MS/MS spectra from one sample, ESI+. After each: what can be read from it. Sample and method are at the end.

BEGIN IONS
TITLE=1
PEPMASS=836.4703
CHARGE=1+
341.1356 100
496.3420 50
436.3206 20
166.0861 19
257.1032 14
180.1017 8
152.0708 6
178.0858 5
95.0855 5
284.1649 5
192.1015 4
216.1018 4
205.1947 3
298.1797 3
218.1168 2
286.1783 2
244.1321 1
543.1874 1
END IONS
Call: Unknown. Observed at 6.9 min.

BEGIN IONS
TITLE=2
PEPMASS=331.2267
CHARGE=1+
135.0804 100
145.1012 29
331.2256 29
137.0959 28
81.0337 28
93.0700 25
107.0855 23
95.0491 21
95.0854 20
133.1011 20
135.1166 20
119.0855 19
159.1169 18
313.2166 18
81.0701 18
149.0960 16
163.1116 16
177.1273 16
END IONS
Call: The ion is C21H31O3+. Observed at 7.2 min.
Peak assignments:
  81.0337 C5H5O+
  81.0701 C6H9+
  93.0700 C7H9+
  95.0491 C6H7O+
  95.0854 C7H11+
  107.0855 C8H11+
  119.0855 C9H11+
  133.1011 C10H13+
  135.0804 C9H11O+
  135.1166 C10H15+
  137.0959 C9H13O+
  145.1012 C11H13+
  149.0960 C10H13O+
  159.1169 C12H15+
  163.1116 C11H15O+
  177.1273 C12H17O+
  313.2166 C21H29O2+ (loss of H2O)
  331.2256 C21H31O3+ (precursor)

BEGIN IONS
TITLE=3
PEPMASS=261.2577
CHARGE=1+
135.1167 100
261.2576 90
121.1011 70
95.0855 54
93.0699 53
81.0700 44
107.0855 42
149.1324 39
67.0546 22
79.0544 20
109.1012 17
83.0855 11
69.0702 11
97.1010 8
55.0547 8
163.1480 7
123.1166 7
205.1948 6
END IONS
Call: The ion is C19H33+. Observed at 7.2 min.
Peak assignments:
  55.0547 C4H7+
  67.0546 C5H7+
  69.0702 C5H9+
  79.0544 C6H7+
  81.0700 C6H9+
  83.0855 C6H11+
  93.0699 C7H9+
  95.0855 C7H11+
  97.1010 C7H13+
  107.0855 C8H11+
  109.1012 C8H13+
  121.1011 C9H13+
  123.1166 C9H15+
  135.1167 C10H15+
  149.1324 C11H17+
  163.1480 C12H19+ (loss of C7H14)
  205.1948 C15H25+ (loss of C4H8)
  261.2576 C19H33+ (precursor)

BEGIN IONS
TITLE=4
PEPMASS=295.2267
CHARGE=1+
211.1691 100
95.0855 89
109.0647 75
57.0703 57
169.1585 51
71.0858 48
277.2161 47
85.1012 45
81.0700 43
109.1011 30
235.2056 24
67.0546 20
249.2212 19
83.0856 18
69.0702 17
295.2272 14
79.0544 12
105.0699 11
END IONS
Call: The ion is C18H31O3+. Observed at 7.0 min.
Peak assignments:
  57.0703 C4H9+
  67.0546 C5H7+
  69.0702 C5H9+
  71.0858 C5H11+
  79.0544 C6H7+
  81.0700 C6H9+
  83.0856 C6H11+
  85.1012 C6H13+
  95.0855 C7H11+
  105.0699 C8H9+
  109.0647 C7H9O+
  109.1011 C8H13+
  169.1585 C11H21O+
  211.1691 C13H23O2+ (loss of C5H8O)
  235.2056 C16H27O+ (loss of C2H4O2)
  249.2212 C17H29O+ (loss of CH2O2)
  277.2161 C18H29O2+ (loss of H2O)
  295.2272 C18H31O3+ (precursor)

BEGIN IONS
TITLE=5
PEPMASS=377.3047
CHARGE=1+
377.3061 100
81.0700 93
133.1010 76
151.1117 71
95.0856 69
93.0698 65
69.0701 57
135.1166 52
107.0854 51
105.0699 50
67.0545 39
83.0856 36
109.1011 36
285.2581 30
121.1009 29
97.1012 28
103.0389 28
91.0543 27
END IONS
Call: The ion is C24H41O3+. Observed at 7.0 min.
Peak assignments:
  67.0545 C5H7+
  69.0701 C5H9+
  81.0700 C6H9+
  83.0856 C6H11+
  91.0543 C7H7+
  93.0698 C7H9+
  95.0856 C7H11+
  97.1012 C7H13+
  103.0389 C4H7O3+
  105.0699 C8H9+
  107.0854 C8H11+
  109.1011 C8H13+
  121.1009 C9H13+
  133.1010 C10H13+
  135.1166 C10H15+
  151.1117 C10H15O+
  285.2581 C21H33+ (loss of C3H8O3)
  377.3061 C24H41O3+ (precursor)

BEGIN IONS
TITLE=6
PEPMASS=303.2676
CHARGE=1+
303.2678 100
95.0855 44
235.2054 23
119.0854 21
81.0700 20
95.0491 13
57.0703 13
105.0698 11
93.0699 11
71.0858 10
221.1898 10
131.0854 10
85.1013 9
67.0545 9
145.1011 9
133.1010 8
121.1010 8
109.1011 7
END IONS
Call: The ion is C21H35O+. Observed at 6.9 min.
Peak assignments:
  57.0703 C4H9+
  67.0545 C5H7+
  71.0858 C5H11+
  81.0700 C6H9+
  85.1013 C6H13+
  93.0699 C7H9+
  95.0491 C6H7O+
  95.0855 C7H11+
  105.0698 C8H9+
  109.1011 C8H13+
  119.0854 C9H11+
  121.1010 C9H13+
  131.0854 C10H11+
  133.1010 C10H13+
  145.1011 C11H13+
  221.1898 C15H25O+ (loss of C6H10)
  235.2054 C16H27O+ (loss of C5H8)
  303.2678 C21H35O+ (precursor)

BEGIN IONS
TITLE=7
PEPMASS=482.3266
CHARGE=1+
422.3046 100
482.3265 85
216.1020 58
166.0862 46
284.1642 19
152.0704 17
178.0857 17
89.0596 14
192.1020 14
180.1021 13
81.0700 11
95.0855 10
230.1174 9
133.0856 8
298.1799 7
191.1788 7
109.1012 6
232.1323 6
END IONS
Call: The ion is C30H44NO4+. Observed at 7.3 min.
Peak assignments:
  81.0700 C6H9+
  95.0855 C7H11+
  109.1012 C8H13+
  152.0704 C8H10NO2+
  166.0862 C9H12NO2+
  178.0857 C10H12NO2+
  180.1021 C10H14NO2+
  191.1788 C14H23+
  192.1020 C11H14NO2+
  216.1020 C13H14NO2+
  230.1174 C14H16NO2+
  232.1323 C14H18NO2+
  284.1642 C18H22NO2+
  298.1799 C19H24NO2+
  422.3046 C28H40NO2+ (loss of C2H4O2)
  482.3265 C30H44NO4+ (precursor)

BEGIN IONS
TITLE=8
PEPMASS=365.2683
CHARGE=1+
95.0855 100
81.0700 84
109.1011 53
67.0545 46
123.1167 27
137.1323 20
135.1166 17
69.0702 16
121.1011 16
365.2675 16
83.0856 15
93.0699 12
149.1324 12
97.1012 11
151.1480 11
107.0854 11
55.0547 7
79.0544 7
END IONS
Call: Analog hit: FA 20:3 | [M+H]+ | delta +58.0055 | +C2H2O2. 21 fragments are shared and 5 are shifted. So [M+H]+ of C22H36O4. Treat the relationship as a lead only. Observed at 7.1 min.
Peak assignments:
  55.0547 C4H7+
  67.0545 C5H7+
  69.0702 C5H9+
  79.0544 C6H7+
  81.0700 C6H9+
  83.0856 C6H11+
  93.0699 C7H9+
  95.0855 C7H11+
  97.1012 C7H13+
  107.0854 C8H11+
  109.1011 C8H13+
  121.1011 C9H13+
  123.1167 C9H15+
  135.1166 C10H15+
  137.1323 C10H17+
  149.1324 C11H17+
  151.1480 C11H19+
  365.2675 C22H37O4+ (precursor)

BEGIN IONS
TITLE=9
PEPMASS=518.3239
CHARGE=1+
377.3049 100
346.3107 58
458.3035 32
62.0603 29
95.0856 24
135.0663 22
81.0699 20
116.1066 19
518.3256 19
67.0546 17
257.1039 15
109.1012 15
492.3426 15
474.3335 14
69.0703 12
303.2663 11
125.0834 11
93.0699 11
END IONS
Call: The ion is C31H45NNaO4+. This ion alone may not settle the call. Observed at 6.8 min.
Peak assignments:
  62.0603 C2H8NO+
  67.0546 C5H7+
  69.0703 C5H9+
  81.0699 C6H9+
  93.0699 C7H9+
  95.0856 C7H11+
  109.1012 C8H13+
  116.1066 C6H14NO+
  257.1039 C15H15NO3+•
  303.2663 C19H36NaO+
  346.3107 C23H40NO+
  377.3049 C24H41O3+
  458.3035 C29H41NNaO2+ (loss of C2H4O2)
  474.3335 C30H45NNaO2+ (loss of CO2)
  518.3256 C31H45NNaO4+ (precursor)

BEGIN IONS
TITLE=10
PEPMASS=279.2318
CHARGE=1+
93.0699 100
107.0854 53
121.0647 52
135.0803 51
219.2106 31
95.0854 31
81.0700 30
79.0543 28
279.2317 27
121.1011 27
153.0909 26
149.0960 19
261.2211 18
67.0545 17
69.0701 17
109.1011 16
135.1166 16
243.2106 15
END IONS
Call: The ion is C18H31O2+. Class: Fatty Acyls. Observed at 6.8 min.
Peak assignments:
  67.0545 C5H7+
  69.0701 C5H9+
  79.0543 C6H7+
  81.0700 C6H9+
  93.0699 C7H9+
  95.0854 C7H11+
  107.0854 C8H11+
  109.1011 C8H13+
  121.0647 C8H9O+
  121.1011 C9H13+
  135.0803 C9H11O+
  135.1166 C10H15+
  149.0960 C10H13O+
  153.0909 C9H13O2+
  219.2106 C16H27+ (loss of C2H4O2)
  243.2106 C18H27+ (loss of 2 H2O)
  261.2211 C18H29O+ (loss of H2O)
  279.2317 C18H31O2+ (precursor)

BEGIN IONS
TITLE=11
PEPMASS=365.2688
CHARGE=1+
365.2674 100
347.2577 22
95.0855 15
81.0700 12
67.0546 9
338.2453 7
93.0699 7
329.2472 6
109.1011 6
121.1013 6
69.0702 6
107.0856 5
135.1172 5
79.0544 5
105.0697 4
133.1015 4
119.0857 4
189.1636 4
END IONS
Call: The ion is C22H37O4+. Observed at 6.6 min.
Peak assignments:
  67.0546 C5H7+
  69.0702 C5H9+
  79.0544 C6H7+
  81.0700 C6H9+
  93.0699 C7H9+
  95.0855 C7H11+
  105.0697 C8H9+
  107.0856 C8H11+
  109.1011 C8H13+
  119.0857 C9H11+
  121.1013 C9H13+
  133.1015 C10H13+
  135.1172 C10H15+
  189.1636 C14H21+
  329.2472 C22H33O2+ (loss of 2 H2O)
  338.2453 C20H34O4+•
  347.2577 C22H35O3+ (loss of H2O)
  365.2674 C22H37O4+ (precursor)

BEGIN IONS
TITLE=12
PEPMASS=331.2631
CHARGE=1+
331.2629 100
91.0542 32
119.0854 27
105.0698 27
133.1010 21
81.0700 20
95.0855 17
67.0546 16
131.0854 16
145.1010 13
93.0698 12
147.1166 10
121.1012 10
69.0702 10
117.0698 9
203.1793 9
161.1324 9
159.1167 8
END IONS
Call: The ion is C22H35O2+. Class: Fatty Acyls. Observed at 7.0 min.
Peak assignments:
  67.0546 C5H7+
  69.0702 C5H9+
  81.0700 C6H9+
  91.0542 C7H7+
  93.0698 C7H9+
  95.0855 C7H11+
  105.0698 C8H9+
  117.0698 C9H9+
  119.0854 C9H11+
  121.1012 C9H13+
  131.0854 C10H11+
  133.1010 C10H13+
  145.1010 C11H13+
  147.1166 C11H15+
  159.1167 C12H15+
  161.1324 C12H17+
  203.1793 C15H23+
  331.2629 C22H35O2+ (precursor)

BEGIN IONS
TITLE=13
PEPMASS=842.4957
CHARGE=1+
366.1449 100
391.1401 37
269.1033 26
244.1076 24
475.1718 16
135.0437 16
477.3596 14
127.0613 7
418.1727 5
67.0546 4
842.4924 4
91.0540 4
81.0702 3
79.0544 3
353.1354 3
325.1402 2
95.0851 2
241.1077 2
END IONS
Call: Unknown. Observed at 6.8 min.

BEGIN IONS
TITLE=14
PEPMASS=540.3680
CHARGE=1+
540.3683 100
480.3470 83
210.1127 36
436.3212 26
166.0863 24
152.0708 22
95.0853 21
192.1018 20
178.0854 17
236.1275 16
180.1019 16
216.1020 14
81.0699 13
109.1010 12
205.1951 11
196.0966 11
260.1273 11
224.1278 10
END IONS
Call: The ion is C33H50NO5+. Observed at 7.2 min.
Peak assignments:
  81.0699 C6H9+
  95.0853 C7H11+
  109.1010 C8H13+
  152.0708 C8H10NO2+
  166.0863 C9H12NO2+
  178.0854 C10H12NO2+
  180.1019 C10H14NO2+
  192.1018 C11H14NO2+
  196.0966 C10H14NO3+
  205.1951 C15H25+
  210.1127 C11H16NO3+
  216.1020 C13H14NO2+
  224.1278 C12H18NO3+
  236.1275 C13H18NO3+
  260.1273 C15H18NO3+
  436.3212 C29H42NO2+
  480.3470 C31H46NO3+ (loss of C2H4O2)
  540.3683 C33H50NO5+ (precursor)

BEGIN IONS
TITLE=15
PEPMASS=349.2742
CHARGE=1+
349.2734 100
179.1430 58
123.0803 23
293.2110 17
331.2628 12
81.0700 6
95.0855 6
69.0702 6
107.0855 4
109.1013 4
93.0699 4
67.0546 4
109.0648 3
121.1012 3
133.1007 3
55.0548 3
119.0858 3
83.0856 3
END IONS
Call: Likely formula C22H36O3 ([M+H]+, ion C22H37O3+). Observed at 7.2 min.
Peak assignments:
  55.0548 C4H7+
  67.0546 C5H7+
  69.0702 C5H9+
  81.0700 C6H9+
  83.0856 C6H11+
  93.0699 C7H9+
  95.0855 C7H11+
  107.0855 C8H11+
  109.0648 C7H9O+
  109.1013 C8H13+
  119.0858 C9H11+
  121.1012 C9H13+
  123.0803 C8H11O+
  133.1007 C10H13+
  179.1430 C12H19O+
  293.2110 C18H29O3+ (loss of C4H8)
  331.2628 C22H35O2+ (loss of H2O)
  349.2734 C22H37O3+ (precursor)
Structure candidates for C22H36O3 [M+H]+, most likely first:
  38% 12,15-Epoxy-13,14-dimethyleicosa-10,12,14-trienoic acid, CCCCCc1oc(C=CCCCCCCCCC(=O)O)c(C)c1C
  62% none of these

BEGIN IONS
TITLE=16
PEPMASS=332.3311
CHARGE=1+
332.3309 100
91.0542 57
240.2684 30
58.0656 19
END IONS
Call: [M]+ of C23H42N: Benzyl-dimethyl-tetradecylammonium, CCCCCCCCCCCCCC[N+](C)(C)Cc1ccccc1, or an isomer much like it. Class: Benzene and substituted derivatives. Observed at 7.1 min.
Peak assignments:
  58.0656 C3H8N+
  91.0542 C7H7+
  240.2684 C16H34N+ (loss of C7H8)
  332.3309 C23H42N+ (precursor)
Structure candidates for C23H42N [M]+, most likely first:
  97% Benzyl-dimethyl-tetradecylammonium, CCCCCCCCCCCCCC[N+](C)(C)Cc1ccccc1
  3% none of these

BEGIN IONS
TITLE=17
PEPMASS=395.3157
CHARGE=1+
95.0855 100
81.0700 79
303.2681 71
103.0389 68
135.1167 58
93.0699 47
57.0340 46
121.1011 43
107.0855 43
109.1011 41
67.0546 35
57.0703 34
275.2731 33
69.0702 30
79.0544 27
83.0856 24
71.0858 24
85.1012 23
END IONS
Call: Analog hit: MG 18:1 | [M+H-H2O]+ | delta +56.0262 | +C3H4O. (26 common, 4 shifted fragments) Ion formula C24H43O4+. Treat the relationship as a lead only. Observed at 6.9 min.
Peak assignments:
  57.0340 C3H5O+
  57.0703 C4H9+
  67.0546 C5H7+
  69.0702 C5H9+
  71.0858 C5H11+
  79.0544 C6H7+
  81.0700 C6H9+
  83.0856 C6H11+
  85.1012 C6H13+
  93.0699 C7H9+
  95.0855 C7H11+
  107.0855 C8H11+
  109.1011 C8H13+
  121.1011 C9H13+
  135.1167 C10H15+
  303.2681 C21H35O+ (loss of C3H8O3)

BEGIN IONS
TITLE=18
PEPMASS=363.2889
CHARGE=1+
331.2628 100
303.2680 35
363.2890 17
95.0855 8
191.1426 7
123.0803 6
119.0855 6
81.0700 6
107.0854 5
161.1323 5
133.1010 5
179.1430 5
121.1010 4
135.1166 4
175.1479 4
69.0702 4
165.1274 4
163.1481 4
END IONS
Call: The ion is C23H39O3+. Observed at 7.0 min.
Peak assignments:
  69.0702 C5H9+
  81.0700 C6H9+
  95.0855 C7H11+
  107.0854 C8H11+
  119.0855 C9H11+
  121.1010 C9H13+
  123.0803 C8H11O+
  133.1010 C10H13+
  135.1166 C10H15+
  161.1323 C12H17+
  165.1274 C11H17O+
  175.1479 C13H19+
  179.1430 C12H19O+
  191.1426 C13H19O+
  303.2680 C21H35O+ (loss of C2H4O2)
  331.2628 C22H35O2+ (loss of CH4O)
  363.2890 C23H39O3+ (precursor)

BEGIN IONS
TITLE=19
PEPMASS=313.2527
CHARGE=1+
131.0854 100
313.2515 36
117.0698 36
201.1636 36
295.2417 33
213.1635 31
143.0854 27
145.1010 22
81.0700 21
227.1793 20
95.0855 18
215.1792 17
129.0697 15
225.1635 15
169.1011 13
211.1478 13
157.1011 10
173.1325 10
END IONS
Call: The ion is C22H33O+. Observed at 7.1 min.
Peak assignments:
  81.0700 C6H9+
  95.0855 C7H11+
  117.0698 C9H9+
  129.0697 C10H9+
  131.0854 C10H11+
  143.0854 C11H11+
  145.1010 C11H13+
  157.1011 C12H13+
  169.1011 C13H13+
  173.1325 C13H17+
  201.1636 C15H21+
  211.1478 C16H19+
  213.1635 C16H21+
  215.1792 C16H23+ (loss of C6H10O)
  225.1635 C17H21+ (loss of C5H12O)
  227.1793 C17H23+ (loss of C5H10O)
  295.2417 C22H31+ (loss of H2O)
  313.2515 C22H33O+ (precursor)

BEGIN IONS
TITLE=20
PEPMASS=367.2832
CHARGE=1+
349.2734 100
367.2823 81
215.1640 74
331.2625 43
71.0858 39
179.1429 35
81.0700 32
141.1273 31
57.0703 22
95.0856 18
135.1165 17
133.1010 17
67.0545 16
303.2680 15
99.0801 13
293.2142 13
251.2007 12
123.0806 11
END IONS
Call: The ion is C22H39O4+. Observed at 7.0 min.
Peak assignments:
  57.0703 C4H9+
  67.0545 C5H7+
  71.0858 C5H11+
  81.0700 C6H9+
  95.0856 C7H11+
  99.0801 C6H11O+
  123.0806 C8H11O+
  133.1010 C10H13+
  135.1165 C10H15+
  141.1273 C9H17O+
  179.1429 C12H19O+
  215.1640 C12H23O3+
  251.2007 C16H27O2+
  303.2680 C21H35O+ (loss of CH2O2 + H2O)
  331.2625 C22H35O2+ (loss of 2 H2O)
  349.2734 C22H37O3+ (loss of H2O)
  367.2823 C22H39O4+ (precursor)

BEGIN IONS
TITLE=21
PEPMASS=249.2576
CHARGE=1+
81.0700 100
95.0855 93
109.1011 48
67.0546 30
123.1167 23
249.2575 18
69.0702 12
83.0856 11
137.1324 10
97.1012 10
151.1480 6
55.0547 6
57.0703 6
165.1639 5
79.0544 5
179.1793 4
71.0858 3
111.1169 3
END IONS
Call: The ion is C18H33+. Observed at 6.9 min.
Peak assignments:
  55.0547 C4H7+
  57.0703 C4H9+
  67.0546 C5H7+
  69.0702 C5H9+
  79.0544 C6H7+
  81.0700 C6H9+
  83.0856 C6H11+
  95.0855 C7H11+
  97.1012 C7H13+
  109.1011 C8H13+
  123.1167 C9H15+
  137.1324 C10H17+
  151.1480 C11H19+ (loss of C7H14)
  165.1639 C12H21+ (loss of C6H12)
  249.2575 C18H33+ (precursor)

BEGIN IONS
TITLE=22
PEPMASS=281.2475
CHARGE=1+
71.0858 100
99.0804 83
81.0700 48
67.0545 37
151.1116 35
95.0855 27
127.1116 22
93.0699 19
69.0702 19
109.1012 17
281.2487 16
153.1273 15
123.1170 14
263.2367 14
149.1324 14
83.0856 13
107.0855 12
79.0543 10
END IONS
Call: The ion is C18H33O2+. This ion alone may not settle the call. Observed at 6.8 min.
Peak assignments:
  67.0545 C5H7+
  69.0702 C5H9+
  71.0858 C5H11+
  79.0543 C6H7+
  81.0700 C6H9+
  83.0856 C6H11+
  93.0699 C7H9+
  95.0855 C7H11+
  99.0804 C6H11O+
  107.0855 C8H11+
  109.1012 C8H13+
  123.1170 C9H15+
  127.1116 C8H15O+
  149.1324 C11H17+
  151.1116 C10H15O+
  153.1273 C10H17O+
  263.2367 C18H31O+ (loss of H2O)
  281.2487 C18H33O2+ (precursor)

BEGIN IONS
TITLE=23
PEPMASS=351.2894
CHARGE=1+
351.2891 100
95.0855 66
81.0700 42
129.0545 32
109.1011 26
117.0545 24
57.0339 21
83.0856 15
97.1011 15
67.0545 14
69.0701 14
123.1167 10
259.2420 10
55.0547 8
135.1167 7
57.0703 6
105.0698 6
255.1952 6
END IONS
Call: The ion is C22H39O3+. Class: Glycerolipids. Observed at 6.8 min.
Peak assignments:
  55.0547 C4H7+
  57.0339 C3H5O+
  57.0703 C4H9+
  67.0545 C5H7+
  69.0701 C5H9+
  81.0700 C6H9+
  83.0856 C6H11+
  95.0855 C7H11+
  97.1011 C7H13+
  105.0698 C8H9+
  109.1011 C8H13+
  117.0545 C5H9O3+
  123.1167 C9H15+
  129.0545 C6H9O3+
  135.1167 C10H15+
  255.1952 C15H27O3+ (loss of C7H12)
  259.2420 C19H31+ (loss of C3H8O3)
  351.2891 C22H39O3+ (precursor)

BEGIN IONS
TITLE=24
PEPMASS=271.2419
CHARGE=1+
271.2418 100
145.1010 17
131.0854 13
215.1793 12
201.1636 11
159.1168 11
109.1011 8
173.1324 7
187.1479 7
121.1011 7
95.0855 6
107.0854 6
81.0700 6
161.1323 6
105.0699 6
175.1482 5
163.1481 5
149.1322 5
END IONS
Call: The ion is C20H31+. Observed at 7.1 min.
Peak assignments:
  81.0700 C6H9+
  95.0855 C7H11+
  105.0699 C8H9+
  107.0854 C8H11+
  109.1011 C8H13+
  121.1011 C9H13+
  131.0854 C10H11+
  145.1010 C11H13+
  149.1322 C11H17+
  159.1168 C12H15+
  161.1323 C12H17+
  163.1481 C12H19+
  173.1324 C13H17+ (loss of C7H14)
  175.1482 C13H19+ (loss of C7H12)
  187.1479 C14H19+ (loss of C6H12)
  201.1636 C15H21+ (loss of C5H10)
  215.1793 C16H23+ (loss of C4H8)
  271.2418 C20H31+ (precursor)

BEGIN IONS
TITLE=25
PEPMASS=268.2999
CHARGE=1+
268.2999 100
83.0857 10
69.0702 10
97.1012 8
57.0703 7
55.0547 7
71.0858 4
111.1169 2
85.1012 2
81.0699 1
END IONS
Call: The ion is C18H38N+. Observed at 6.7 min.
Peak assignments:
  55.0547 C4H7+
  57.0703 C4H9+
  69.0702 C5H9+
  71.0858 C5H11+
  81.0699 C6H9+
  83.0857 C6H11+
  85.1012 C6H13+
  97.1012 C7H13+
  111.1169 C8H15+
  268.2999 C18H38N+ (precursor)

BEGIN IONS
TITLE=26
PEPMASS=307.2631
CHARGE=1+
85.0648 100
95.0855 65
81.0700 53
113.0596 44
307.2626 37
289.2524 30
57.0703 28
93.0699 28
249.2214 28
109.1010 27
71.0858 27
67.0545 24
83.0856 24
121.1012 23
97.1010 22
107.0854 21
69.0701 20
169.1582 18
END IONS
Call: The ion is C20H35O2+. Observed at 7.0 min.
Peak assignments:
  57.0703 C4H9+
  67.0545 C5H7+
  69.0701 C5H9+
  71.0858 C5H11+
  81.0700 C6H9+
  83.0856 C6H11+
  85.0648 C5H9O+
  93.0699 C7H9+
  95.0855 C7H11+
  97.1010 C7H13+
  107.0854 C8H11+
  109.1010 C8H13+
  113.0596 C6H9O2+
  121.1012 C9H13+
  169.1582 C11H21O+
  249.2214 C17H29O+ (loss of C3H6O)
  289.2524 C20H33O+ (loss of H2O)
  307.2626 C20H35O2+ (precursor)

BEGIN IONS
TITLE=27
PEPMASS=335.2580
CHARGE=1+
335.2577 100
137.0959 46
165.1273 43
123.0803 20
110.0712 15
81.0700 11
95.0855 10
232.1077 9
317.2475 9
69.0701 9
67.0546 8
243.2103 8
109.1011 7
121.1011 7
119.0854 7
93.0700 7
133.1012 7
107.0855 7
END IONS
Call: Level 3: related to FA 18:4 ethyl ester, with +CH2O (+30.0106 Da). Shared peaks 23, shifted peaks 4. Likely C21H34O3, observed as [M+H]+. The link is tentative. Observed at 6.7 min.
Peak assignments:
  67.0546 C5H7+
  69.0701 C5H9+
  81.0700 C6H9+
  93.0700 C7H9+
  95.0855 C7H11+
  107.0855 C8H11+
  109.1011 C8H13+
  119.0854 C9H11+
  121.1011 C9H13+
  123.0803 C8H11O+
  133.1012 C10H13+
  137.0959 C9H13O+
  165.1273 C11H17O+
  335.2577 C21H35O3+ (precursor)

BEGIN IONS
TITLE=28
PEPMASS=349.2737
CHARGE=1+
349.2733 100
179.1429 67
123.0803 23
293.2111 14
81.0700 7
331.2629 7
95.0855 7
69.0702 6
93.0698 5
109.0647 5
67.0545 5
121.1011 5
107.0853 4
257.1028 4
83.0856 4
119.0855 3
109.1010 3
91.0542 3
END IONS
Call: The ion is C22H37O3+. Observed at 6.8 min.
Peak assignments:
  67.0545 C5H7+
  69.0702 C5H9+
  81.0700 C6H9+
  83.0856 C6H11+
  91.0542 C7H7+
  93.0698 C7H9+
  95.0855 C7H11+
  107.0853 C8H11+
  109.0647 C7H9O+
  109.1010 C8H13+
  119.0855 C9H11+
  121.1011 C9H13+
  123.0803 C8H11O+
  179.1429 C12H19O+
  293.2111 C18H29O3+ (loss of C4H8)
  331.2629 C22H35O2+ (loss of H2O)
  349.2733 C22H37O3+ (precursor)

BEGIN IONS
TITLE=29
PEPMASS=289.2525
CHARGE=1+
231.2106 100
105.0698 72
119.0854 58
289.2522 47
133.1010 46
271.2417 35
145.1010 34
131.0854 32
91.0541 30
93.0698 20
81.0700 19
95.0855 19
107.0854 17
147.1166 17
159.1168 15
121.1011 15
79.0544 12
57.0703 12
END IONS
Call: The ion is C20H33O+. Observed at 7.1 min.
Peak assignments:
  57.0703 C4H9+
  79.0544 C6H7+
  81.0700 C6H9+
  91.0541 C7H7+
  93.0698 C7H9+
  95.0855 C7H11+
  105.0698 C8H9+
  107.0854 C8H11+
  119.0854 C9H11+
  121.1011 C9H13+
  131.0854 C10H11+
  133.1010 C10H13+
  145.1010 C11H13+
  147.1166 C11H15+
  159.1168 C12H15+
  231.2106 C17H27+ (loss of C3H6O)
  271.2417 C20H31+ (loss of H2O)
  289.2522 C20H33O+ (precursor)

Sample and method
Source given for the study: environmental samples
MS platform: Q Exactive
Study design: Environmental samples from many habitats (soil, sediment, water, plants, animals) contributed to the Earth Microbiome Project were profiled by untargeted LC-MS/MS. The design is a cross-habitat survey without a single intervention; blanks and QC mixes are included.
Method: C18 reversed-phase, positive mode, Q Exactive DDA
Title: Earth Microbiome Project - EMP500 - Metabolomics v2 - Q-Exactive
